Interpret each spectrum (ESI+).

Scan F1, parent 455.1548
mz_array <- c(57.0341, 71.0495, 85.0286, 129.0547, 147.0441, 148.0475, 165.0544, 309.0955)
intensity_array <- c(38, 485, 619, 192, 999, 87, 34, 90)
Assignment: Composition C21H27O11+; not identified further. RT 99 s.
Peak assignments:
309.0955 = C15H17O7+ loss of C6H10O4
147.0441 = C9H7O2+
129.0547 = C6H9O3+
85.0286 = C4H5O2+
71.0495 = C4H7O+

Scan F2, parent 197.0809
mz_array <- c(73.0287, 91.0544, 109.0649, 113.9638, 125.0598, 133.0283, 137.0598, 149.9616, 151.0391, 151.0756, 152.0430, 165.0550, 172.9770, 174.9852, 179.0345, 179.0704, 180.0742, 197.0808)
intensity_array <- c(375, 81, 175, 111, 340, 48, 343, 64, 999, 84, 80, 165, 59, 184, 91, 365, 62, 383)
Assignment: Likely formula C10H12O4 ([M+H]+, ion C10H13O4+). RT 103 s.
Peak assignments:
197.0808 = C10H13O4+ (precursor)
179.0704 = C10H11O3+ loss of H2O
165.0550 = C9H9O3+ loss of CH4O
151.0756 = C9H11O2+ loss of CH2O2
151.0391 = C8H7O3+ loss of C2H6O
137.0598 = C8H9O2+ loss of C2H4O2
133.0283 = C8H5O2+ loss of C2H8O2
125.0598 = C7H9O2+ loss of C3H4O2
109.0649 = C7H9O+ loss of C3H4O3
91.0544 = C7H7+ loss of C3H6O4
73.0287 = C3H5O2+ loss of C7H8O2

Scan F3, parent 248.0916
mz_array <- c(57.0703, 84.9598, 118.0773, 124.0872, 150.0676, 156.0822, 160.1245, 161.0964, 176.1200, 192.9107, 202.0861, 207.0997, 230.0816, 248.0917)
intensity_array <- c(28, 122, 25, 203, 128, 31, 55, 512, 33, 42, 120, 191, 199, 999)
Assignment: Best ion formula, uncertain: C13H14NO4+. RT 76 s.
Peak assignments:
248.0917 = C13H14NO4+ (precursor)
230.0816 = C13H12NO3+ loss of H2O
202.0861 = C12H12NO2+ loss of CH2O2
161.0964 = C11H13O+ loss of C2HNO3
150.0676 = C9H10O2+•
57.0703 = C4H9+ loss of C9H5NO4

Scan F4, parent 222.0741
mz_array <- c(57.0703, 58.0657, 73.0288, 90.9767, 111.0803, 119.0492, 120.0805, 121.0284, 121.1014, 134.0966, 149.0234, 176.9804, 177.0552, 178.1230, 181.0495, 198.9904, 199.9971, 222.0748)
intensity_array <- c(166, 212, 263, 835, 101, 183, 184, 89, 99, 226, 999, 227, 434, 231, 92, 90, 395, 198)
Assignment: Composition C9H13NNaO4+; not identified further. This ion alone may not settle the call. RT 55 s.
Peak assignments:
222.0748 = C9H13NNaO4+ (precursor)
181.0495 = C9H9O4+ loss of H4NNa
149.0234 = C8H5O3+ loss of CH8NNaO
121.0284 = C7H5O2+ loss of C2H8NNaO2
120.0805 = C8H10N+ loss of CH3NaO4
119.0492 = C8H7O+ loss of CH6NNaO3
111.0803 = C7H11O+ loss of C2H2NNaO3
73.0288 = C3H5O2+ loss of C6H8NNaO2
58.0657 = C3H8N+ loss of C6H5NaO4
57.0703 = C4H9+ loss of C5H4NNaO4

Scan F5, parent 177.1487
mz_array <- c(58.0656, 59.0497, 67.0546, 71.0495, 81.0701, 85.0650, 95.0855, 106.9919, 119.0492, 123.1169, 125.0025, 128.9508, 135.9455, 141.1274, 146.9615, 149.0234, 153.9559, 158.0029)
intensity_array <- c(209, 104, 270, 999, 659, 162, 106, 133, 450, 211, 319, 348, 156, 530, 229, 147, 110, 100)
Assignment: Likely formula C9H20O3 ([M+H]+, ion C9H21O3+). RT 89 s.
Peak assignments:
141.1274 = C9H17O+ loss of 2 H2O
123.1169 = C9H15+ loss of 3 H2O
95.0855 = C7H11+ loss of C2H10O3
85.0650 = C5H9O+ loss of C4H12O2
81.0701 = C6H9+ loss of C3H12O3
71.0495 = C4H7O+ loss of C5H14O2
67.0546 = C5H7+ loss of C4H14O3
59.0497 = C3H7O+ loss of C6H14O2

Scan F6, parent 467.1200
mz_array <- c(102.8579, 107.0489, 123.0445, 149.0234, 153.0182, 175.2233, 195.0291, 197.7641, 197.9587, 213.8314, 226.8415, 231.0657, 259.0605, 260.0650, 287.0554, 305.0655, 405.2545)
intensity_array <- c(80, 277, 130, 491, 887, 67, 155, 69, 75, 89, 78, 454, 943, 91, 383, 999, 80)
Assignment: [M+H]+ of C21H22O12. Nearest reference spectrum Taxifolin 7-glucoside, O=C1c2c(O)cc(OC3OC(CO)C(O)C(O)C3O)cc2OC(c2ccc(O)c(O)c2)C1O; the fit is partial, so an isomer is as likely. Compound class: Flavonoids. RT 95 s.
Peak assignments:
305.0655 = C15H13O7+ loss of C6H10O5
287.0554 = C15H11O6+ loss of C6H12O6
259.0605 = C14H11O5+
231.0657 = C13H11O4+
195.0291 = C9H7O5+
153.0182 = C7H5O4+
149.0234 = C8H5O3+
123.0445 = C7H7O2+

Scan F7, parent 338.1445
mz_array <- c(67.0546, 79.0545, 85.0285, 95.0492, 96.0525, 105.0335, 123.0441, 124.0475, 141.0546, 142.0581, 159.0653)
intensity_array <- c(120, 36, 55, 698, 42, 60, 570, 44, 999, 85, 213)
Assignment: Likely formula C13H20O9 ([M+NH4]+, ion C13H24NO9+). RT 28 s.
Peak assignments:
159.0653 = C7H11O4+ loss of C6H13NO5
141.0546 = C7H9O3+ loss of C6H15NO6
123.0441 = C7H7O2+
105.0335 = C7H5O+
95.0492 = C6H7O+
85.0285 = C4H5O2+
67.0546 = C5H7+

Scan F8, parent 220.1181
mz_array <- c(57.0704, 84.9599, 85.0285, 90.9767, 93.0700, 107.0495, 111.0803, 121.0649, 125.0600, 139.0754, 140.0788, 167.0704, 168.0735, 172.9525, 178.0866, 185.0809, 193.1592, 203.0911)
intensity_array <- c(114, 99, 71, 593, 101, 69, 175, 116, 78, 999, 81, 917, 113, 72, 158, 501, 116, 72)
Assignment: Likely formula C9H14O5 ([M+NH4]+, ion C9H18NO5+). RT 43 s.
Peak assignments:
203.0911 = C9H15O5+ loss of NH3
185.0809 = C9H13O4+ loss of H2O + NH3
167.0704 = C9H11O3+ loss of 2 H2O + NH3
139.0754 = C8H11O2+ loss of CH7NO3
125.0600 = C7H9O2+ loss of C2H9NO3
121.0649 = C8H9O+ loss of CH9NO4
111.0803 = C7H11O+ loss of C2H7NO4
107.0495 = C7H7O+ loss of C2H11NO4
93.0700 = C7H9+ loss of C2H9NO5
85.0285 = C4H5O2+ loss of C5H13NO3
57.0704 = C4H9+ loss of C5H9NO5

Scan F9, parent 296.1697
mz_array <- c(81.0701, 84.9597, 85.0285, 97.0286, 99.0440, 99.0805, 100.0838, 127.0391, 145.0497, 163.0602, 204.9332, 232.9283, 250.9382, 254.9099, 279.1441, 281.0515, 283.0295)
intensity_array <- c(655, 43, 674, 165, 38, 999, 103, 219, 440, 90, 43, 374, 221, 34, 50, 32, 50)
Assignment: Likely formula C12H22O7 ([M+NH4]+, ion C12H26NO7+). Class: Organooxygen compounds. RT 48 s.
Structure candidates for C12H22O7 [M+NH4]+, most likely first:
OCC1OC(OC2CCC(O)CC2)C(O)C(O)C1O, p=0.06
OCC1OC(OC2CCCCC2O)C(O)C(O)C1O (in silico), p=0.04
other, p=0.90
Peak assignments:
279.1441 = C12H23O7+ loss of NH3
163.0602 = C6H11O5+ loss of C6H15NO2
145.0497 = C6H9O4+ loss of C6H17NO3
127.0391 = C6H7O3+ loss of C6H19NO4
99.0805 = C6H11O+ loss of C6H15NO6
97.0286 = C5H5O2+ loss of C7H21NO5
85.0285 = C4H5O2+
81.0701 = C6H9+

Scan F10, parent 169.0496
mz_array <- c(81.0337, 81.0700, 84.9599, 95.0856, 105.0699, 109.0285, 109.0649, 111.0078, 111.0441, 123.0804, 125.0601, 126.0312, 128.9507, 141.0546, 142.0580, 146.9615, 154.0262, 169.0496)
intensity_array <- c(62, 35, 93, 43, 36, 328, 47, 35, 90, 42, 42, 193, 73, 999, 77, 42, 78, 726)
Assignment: Likely formula C8H8O4 ([M+H]+, ion C8H9O4+). RT 100 s.
Structure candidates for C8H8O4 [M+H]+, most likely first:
2,6-Dimethoxyquinone, COC1=CC(=O)C=C(OC)C1=O, p=0.30
2,5-Dimethoxy-1,4-benzoquinone, COC1=CC(=O)C(OC)=CC1=O, p=0.17
4,5-dimethoxycyclohexa-3,5-diene-1,2-dione, COC1=CC(=O)C(=O)C=C1OC, p=0.09
3,5-dimethoxycyclohexa-3,5-diene-1,2-dione, COC1=CC(=O)C(=O)C(OC)=C1, p=0.05
other, p=0.39
Peak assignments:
169.0496 = C8H9O4+ (precursor)
141.0546 = C7H9O3+ loss of CO
126.0312 = C6H6O3+•
125.0601 = C7H9O2+ loss of CO2
111.0441 = C6H7O2+ loss of C2H2O2
109.0285 = C6H5O2+ loss of C2H4O2
81.0337 = C5H5O+ loss of C3H4O3

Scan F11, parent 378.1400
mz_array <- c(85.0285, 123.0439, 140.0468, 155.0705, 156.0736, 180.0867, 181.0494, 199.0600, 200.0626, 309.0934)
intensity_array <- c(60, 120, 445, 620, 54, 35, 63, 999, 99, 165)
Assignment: [M+NH4]+ of C15H20O10: Glucosyringic acid, COc1cc(C(=O)O)cc(OC)c1OC1OC(CO)C(O)C(O)C1O, or an isomer much like it. Class: Tannins. RT 55 s.
Structure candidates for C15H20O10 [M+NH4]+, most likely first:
Glucosyringic acid, COc1cc(C(=O)O)cc(OC)c1OC1OC(CO)C(O)C(O)C1O, p=0.40
Benzoic acid + 1O, 2MeO, O-Hex, COc1cc(C(=O)OC2OC(CO)C(O)C(O)C2O)cc(OC)c1O, p=0.12
other, p=0.48
Peak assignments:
199.0600 = C9H11O5+ loss of C6H13NO5
181.0494 = C9H9O4+ loss of C6H15NO6
155.0705 = C8H11O3+
140.0468 = C7H8O3+•
123.0439 = C7H7O2+
85.0285 = C4H5O2+

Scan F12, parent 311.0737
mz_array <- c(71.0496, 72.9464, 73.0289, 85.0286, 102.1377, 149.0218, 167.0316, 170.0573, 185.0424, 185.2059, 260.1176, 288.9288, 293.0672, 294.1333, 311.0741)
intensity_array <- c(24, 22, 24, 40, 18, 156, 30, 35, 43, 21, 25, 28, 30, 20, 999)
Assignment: Likely formula C12H16O8 ([M+Na]+, ion C12H16NaO8+). Class: Organooxygen compounds. RT 31 s.
Peak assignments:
311.0741 = C12H16NaO8+ (precursor)
185.0424 = C6H10NaO5+ loss of C6H6O3
170.0573 = C8H10O4+•
167.0316 = C6H8NaO4+ loss of C6H8O4
149.0218 = C6H6NaO3+ loss of C6H10O5
85.0286 = C4H5O2+
73.0289 = C3H5O2+
71.0496 = C4H7O+

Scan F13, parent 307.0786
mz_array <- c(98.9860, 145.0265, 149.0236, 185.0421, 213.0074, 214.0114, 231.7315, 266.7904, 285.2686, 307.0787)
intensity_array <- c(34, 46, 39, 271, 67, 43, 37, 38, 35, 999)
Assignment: Likely formula C13H16O7 ([M+Na]+, ion C13H16NaO7+). RT 79 s.
Structure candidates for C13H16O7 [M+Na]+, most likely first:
Helicin, O=Cc1ccccc1OC1OC(CO)C(O)C(O)C1O, p=0.19
Benzoyl-beta-D-glucoside, O=C(OC1OC(CO)C(O)C(O)C1O)c1ccccc1, p=0.07
Helicid, O=Cc1ccc(OC2OC(CO)C(O)C(O)C2O)cc1, p=0.07
other, p=0.67
Peak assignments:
307.0787 = C13H16NaO7+ (precursor)
214.0114 = C8H6O7+•
185.0421 = C6H10NaO5+ loss of C7H6O2
149.0236 = C8H5O3+ loss of C5H11NaO4
145.0265 = C7H6NaO2+ loss of C6H10O5

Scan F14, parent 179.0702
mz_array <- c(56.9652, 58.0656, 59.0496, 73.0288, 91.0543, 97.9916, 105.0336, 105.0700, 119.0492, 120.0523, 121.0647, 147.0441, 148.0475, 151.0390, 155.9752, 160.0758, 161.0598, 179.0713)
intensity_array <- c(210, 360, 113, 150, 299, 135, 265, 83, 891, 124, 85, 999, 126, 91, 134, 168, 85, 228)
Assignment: Composition C10H11O3+; not identified further. RT 99 s.
Peak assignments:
179.0713 = C10H11O3+ (precursor)
161.0598 = C10H9O2+ loss of H2O
151.0390 = C8H7O3+ loss of C2H4
147.0441 = C9H7O2+ loss of CH4O
121.0647 = C8H9O+ loss of C2H2O2
119.0492 = C8H7O+ loss of C2H4O2
105.0700 = C8H9+ loss of C2H2O3
105.0336 = C7H5O+ loss of C3H6O2
91.0543 = C7H7+ loss of C3H4O3
73.0288 = C3H5O2+ loss of C7H6O
59.0496 = C3H7O+ loss of C7H4O2

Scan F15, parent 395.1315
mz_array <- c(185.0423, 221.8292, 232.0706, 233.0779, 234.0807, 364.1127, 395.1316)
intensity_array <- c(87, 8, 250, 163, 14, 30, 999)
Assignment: [M+Na]+ of Syringin (C17H24O9); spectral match. COc1cc(C=CCO)cc(OC)c1OC1OC(CO)C(O)C(O)C1O No standard was run, so an isomer is possible. RT 101 s.
Peak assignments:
395.1316 = C17H24NaO9+ (precursor)
364.1127 = C16H21NaO8+•
233.0779 = C11H14NaO4+ loss of C6H10O5
232.0706 = C11H13NaO4+•
185.0423 = C6H10NaO5+

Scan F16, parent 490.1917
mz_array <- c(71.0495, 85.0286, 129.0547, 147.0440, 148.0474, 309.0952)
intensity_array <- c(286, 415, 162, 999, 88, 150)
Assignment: Likely formula C21H28O12 ([M+NH4]+, ion C21H32NO12+). Class: Cinnamic acids and derivatives. RT 98 s.
Peak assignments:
309.0952 = C15H17O7+ loss of C6H15NO5
147.0440 = C9H7O2+
129.0547 = C6H9O3+
85.0286 = C4H5O2+
71.0495 = C4H7O+

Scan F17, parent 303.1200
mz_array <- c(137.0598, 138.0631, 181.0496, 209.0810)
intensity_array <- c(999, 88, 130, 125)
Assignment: Likely formula C17H18O5 ([M+H]+, ion C17H19O5+). RT 98 s.
Peak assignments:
209.0810 = C11H13O4+ loss of C6H6O
181.0496 = C9H9O4+ loss of C8H10O
137.0598 = C8H9O2+ loss of C9H10O3

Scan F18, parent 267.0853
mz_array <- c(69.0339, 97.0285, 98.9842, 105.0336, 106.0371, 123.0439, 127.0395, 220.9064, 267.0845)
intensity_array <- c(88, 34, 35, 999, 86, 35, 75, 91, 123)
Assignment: Composition C13H15O6+; not identified further. Class: Benzene and substituted derivatives. RT 88 s.
Structure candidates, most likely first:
vacciniin, O=C(OCC1OC(O)C(O)C(O)C1O)c1ccccc1 as [M+H-H2O]+, p=0.24
O=C(OC1C(CO)OC(O)C(O)C1O)c1ccccc1 as [M+H-H2O]+, p=0.04
O=C(OC1C(O)C2COC(O2)C1O)c1ccccc1 as [M+H]+, p=0.03
O=C(OC1C2OCC(O2)C(O)C1O)c1ccccc1 as [M+H]+, p=0.03
O=C(OC1C2COC(O2)C(O)C1O)c1ccccc1 as [M+H]+, p=0.03
other, p=0.63
Peak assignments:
267.0845 = C13H15O6+ (precursor)
127.0395 = C6H7O3+ loss of C7H8O3
105.0336 = C7H5O+ loss of C6H10O5
69.0339 = C4H5O+ loss of C9H10O5

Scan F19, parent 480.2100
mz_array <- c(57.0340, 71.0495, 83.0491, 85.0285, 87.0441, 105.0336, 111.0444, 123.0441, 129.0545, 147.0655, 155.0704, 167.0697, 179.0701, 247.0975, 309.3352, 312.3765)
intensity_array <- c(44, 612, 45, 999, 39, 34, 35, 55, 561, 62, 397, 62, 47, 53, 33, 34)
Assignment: Likely formula C20H30O12 ([M+NH4]+, ion C20H34NO12+). Class: Organooxygen compounds. RT 97 s.
Structure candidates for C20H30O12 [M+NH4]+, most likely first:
COc1ccc(OC2OC(COC3OC(C)C(O)C(O)C3O)C(O)C(O)C2O)cc1OC, p=0.11
COc1ccc(OC2OC(CO)C(O)C(O)C2OC2OC(C)C(O)C(O)C2O)cc1OC (in silico), p=0.07
COc1ccc(OC2OC(COC3OC(C)C(O)C(O)C3O)C(O)C(O)C2O)c(OC)c1 (in silico), p=0.03
other, p=0.79
Peak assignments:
247.0975 = C14H15O4+
179.0701 = C10H11O3+
167.0697 = C9H11O3+
155.0704 = C8H11O3+
147.0655 = C6H11O4+
129.0545 = C6H9O3+
123.0441 = C7H7O2+
85.0285 = C4H5O2+
83.0491 = C5H7O+
71.0495 = C4H7O+
57.0340 = C3H5O+

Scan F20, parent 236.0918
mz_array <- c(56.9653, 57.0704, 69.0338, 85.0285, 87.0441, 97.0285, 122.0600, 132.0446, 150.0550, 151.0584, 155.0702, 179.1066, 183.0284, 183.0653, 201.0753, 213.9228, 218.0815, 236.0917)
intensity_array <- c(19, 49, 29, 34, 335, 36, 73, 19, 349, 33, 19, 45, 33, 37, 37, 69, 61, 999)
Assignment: Composition C12H14NO4+; not identified further. RT 24 s.
Peak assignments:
236.0917 = C12H14NO4+ (precursor)
218.0815 = C12H12NO3+ loss of H2O
183.0653 = C9H11O4+ loss of C3H3N
155.0702 = C8H11O3+ loss of C4H3NO
150.0550 = C8H8NO2+ loss of C4H6O2
132.0446 = C8H6NO+ loss of C4H8O3
122.0600 = C7H8NO+ loss of C5H6O3
97.0285 = C5H5O2+ loss of C7H9NO2
87.0441 = C4H7O2+ loss of C8H7NO2
85.0285 = C4H5O2+ loss of C8H9NO2
69.0338 = C4H5O+ loss of C8H9NO3
57.0704 = C4H9+ loss of C8H5NO4

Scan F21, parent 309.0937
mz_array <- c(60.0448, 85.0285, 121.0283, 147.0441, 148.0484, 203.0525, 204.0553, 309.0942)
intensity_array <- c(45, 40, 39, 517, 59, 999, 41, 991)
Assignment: Likely formula C13H18O7 ([M+Na]+, ion C13H18NaO7+). RT 74 s.
Peak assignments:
309.0942 = C13H18NaO7+ (precursor)
203.0525 = C6H12NaO6+ loss of C7H6O
147.0441 = C9H7O2+ loss of C4H11NaO5
85.0285 = C4H5O2+

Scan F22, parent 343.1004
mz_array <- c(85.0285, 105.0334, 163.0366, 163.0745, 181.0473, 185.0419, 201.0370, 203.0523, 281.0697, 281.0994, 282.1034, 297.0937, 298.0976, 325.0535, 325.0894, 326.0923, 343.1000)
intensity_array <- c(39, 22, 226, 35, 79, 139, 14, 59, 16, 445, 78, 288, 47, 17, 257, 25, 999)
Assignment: Likely formula C13H20O9 ([M+Na]+, ion C13H20NaO9+). RT 28 s.
Peak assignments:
343.1000 = C13H20NaO9+ (precursor)
325.0894 = C13H18NaO8+ loss of H2O
297.0937 = C12H18NaO7+ loss of CH2O2
281.0994 = C12H18NaO6+ loss of CH2O3
203.0523 = C6H12NaO6+ loss of C7H8O3
185.0419 = C6H10NaO5+ loss of C7H10O4
181.0473 = C7H10NaO4+ loss of C6H10O5
163.0745 = C10H11O2+ loss of C3H9NaO7
163.0366 = C7H8NaO3+ loss of C6H12O6
105.0334 = C7H5O+
85.0285 = C4H5O2+

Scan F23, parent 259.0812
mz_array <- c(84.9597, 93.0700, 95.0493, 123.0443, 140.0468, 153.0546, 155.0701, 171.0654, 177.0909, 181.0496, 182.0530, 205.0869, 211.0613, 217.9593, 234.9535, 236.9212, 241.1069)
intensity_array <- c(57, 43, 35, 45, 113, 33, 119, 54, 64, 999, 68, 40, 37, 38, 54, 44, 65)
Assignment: Likely formula C11H14O7 ([M+H]+, ion C11H15O7+). Class: Benzene and substituted derivatives. RT 87 s.
Peak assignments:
181.0496 = C9H9O4+ loss of C2H6O3
171.0654 = C8H11O4+ loss of C3H4O3
155.0701 = C8H11O3+ loss of C3H4O4
140.0468 = C7H8O3+•
123.0443 = C7H7O2+ loss of C4H8O5
93.0700 = C7H9+ loss of C4H6O7

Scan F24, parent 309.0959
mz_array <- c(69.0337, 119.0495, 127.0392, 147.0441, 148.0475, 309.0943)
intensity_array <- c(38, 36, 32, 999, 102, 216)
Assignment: Composition C15H17O7+; not identified further. RT 100 s.
Peak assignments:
309.0943 = C15H17O7+ (precursor)
147.0441 = C9H7O2+ loss of C6H10O5

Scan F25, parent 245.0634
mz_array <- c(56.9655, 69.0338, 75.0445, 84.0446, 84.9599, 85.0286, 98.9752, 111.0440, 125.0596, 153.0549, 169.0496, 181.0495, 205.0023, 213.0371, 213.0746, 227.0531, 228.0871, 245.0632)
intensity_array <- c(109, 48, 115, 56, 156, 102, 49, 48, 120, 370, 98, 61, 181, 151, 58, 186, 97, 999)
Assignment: Likely formula C8H14O7 ([M+Na]+, ion C8H14NaO7+). RT 26 s.
Peak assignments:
245.0632 = C8H14NaO7+ (precursor)
227.0531 = C8H12NaO6+ loss of H2O
213.0371 = C7H10NaO6+ loss of CH4O
169.0496 = C8H9O4+ loss of H5NaO3
153.0549 = C8H9O3+ loss of H5NaO4
125.0596 = C7H9O2+ loss of CH5NaO5
111.0440 = C6H7O2+ loss of C2H7NaO5
85.0286 = C4H5O2+ loss of C4H9NaO5
75.0445 = C3H7O2+ loss of C5H7NaO5
69.0338 = C4H5O+ loss of C4H9NaO6

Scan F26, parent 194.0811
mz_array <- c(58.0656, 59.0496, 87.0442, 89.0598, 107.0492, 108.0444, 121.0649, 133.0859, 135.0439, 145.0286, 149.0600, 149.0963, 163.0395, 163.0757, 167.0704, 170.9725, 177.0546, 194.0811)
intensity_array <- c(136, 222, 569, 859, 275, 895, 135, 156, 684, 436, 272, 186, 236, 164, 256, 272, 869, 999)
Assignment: Composition C10H12NO3+; not identified further. RT 96 s.
Peak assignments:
194.0811 = C10H12NO3+ (precursor)
177.0546 = C10H9O3+ loss of NH3
167.0704 = C9H11O3+ loss of HCN
163.0395 = C9H7O3+ loss of CH5N
149.0600 = C9H9O2+ loss of CH3NO
145.0286 = C9H5O2+ loss of CH7NO
135.0439 = C8H7O2+ loss of C2H5NO
121.0649 = C8H9O+ loss of C2H3NO2
108.0444 = C6H6NO+ loss of C4H6O2
107.0492 = C7H7O+ loss of C3H5NO2
89.0598 = C4H9O2+ loss of C6H3NO
87.0442 = C4H7O2+ loss of C6H5NO
59.0496 = C3H7O+ loss of C7H5NO2
58.0656 = C3H8N+ loss of C7H4O3

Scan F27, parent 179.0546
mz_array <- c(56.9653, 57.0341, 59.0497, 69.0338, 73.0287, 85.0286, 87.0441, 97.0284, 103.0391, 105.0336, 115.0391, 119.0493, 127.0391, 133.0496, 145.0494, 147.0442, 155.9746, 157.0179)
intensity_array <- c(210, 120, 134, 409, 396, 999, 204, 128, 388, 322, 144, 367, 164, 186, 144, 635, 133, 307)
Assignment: Composition C6H11O6+; not identified further. RT 23 s.
Peak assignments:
133.0496 = C5H9O4+ loss of CH2O2
115.0391 = C5H7O3+ loss of CH2O2 + H2O
103.0391 = C4H7O3+ loss of C2H4O3
97.0284 = C5H5O2+ loss of CH6O4
87.0441 = C4H7O2+ loss of C2H4O4
85.0286 = C4H5O2+ loss of C2H6O4
73.0287 = C3H5O2+ loss of C3H6O4
69.0338 = C4H5O+ loss of C2H6O5
59.0497 = C3H7O+ loss of C3H4O5
57.0341 = C3H5O+ loss of C3H6O5

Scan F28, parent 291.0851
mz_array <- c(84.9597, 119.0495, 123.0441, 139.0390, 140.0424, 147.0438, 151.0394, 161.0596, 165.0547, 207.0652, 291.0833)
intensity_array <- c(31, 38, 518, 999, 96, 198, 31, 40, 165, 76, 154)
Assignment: Level 2: epicatechin | C15H14O6 | [M+H]+ | Oc1cc(O)c2c(c1)OC(c1ccc(O)c(O)c1)C(O)C2 The isomer 3`,4,4`,5,7-Pentahydroxyflavan (Oc1cc(O)c2c(c1)OC(c1ccc(O)c(O)c1)CC2O) fits about as well. (Phenylpropanoids and polyketides > Flavonoids). RT 96 s.
Peak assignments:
291.0833 = C15H15O6+ (precursor)
207.0652 = C11H11O4+ loss of C4H4O2
165.0547 = C9H9O3+ loss of C6H6O3
161.0596 = C10H9O2+ loss of C5H6O4
151.0394 = C8H7O3+ loss of C7H8O3
147.0438 = C9H7O2+ loss of C6H8O4
139.0390 = C7H7O3+ loss of C8H8O3
123.0441 = C7H7O2+ loss of C8H8O4
119.0495 = C8H7O+ loss of C7H8O5

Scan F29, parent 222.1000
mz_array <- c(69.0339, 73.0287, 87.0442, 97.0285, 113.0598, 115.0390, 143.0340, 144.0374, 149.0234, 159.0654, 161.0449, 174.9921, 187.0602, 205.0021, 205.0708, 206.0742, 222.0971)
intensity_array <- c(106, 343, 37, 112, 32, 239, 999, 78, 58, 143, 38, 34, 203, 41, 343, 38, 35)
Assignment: Composition C8H16NO6+; not identified further. RT 24 s.
Peak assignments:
222.0971 = C8H16NO6+ (precursor)
205.0708 = C8H13O6+ loss of NH3
187.0602 = C8H11O5+ loss of H2O + NH3
159.0654 = C7H11O4+ loss of CH5NO2
143.0340 = C6H7O4+ loss of C2H9NO2
115.0390 = C5H7O3+ loss of C3H9NO3
97.0285 = C5H5O2+ loss of C3H11NO4
73.0287 = C3H5O2+ loss of C5H11NO4
69.0339 = C4H5O+ loss of C4H11NO5

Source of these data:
MS platform: Q Exactive
Material: bedding
Run type: medium control
Data set: ONR RatStudy
Tags: Sleep Deprivation
MassIVE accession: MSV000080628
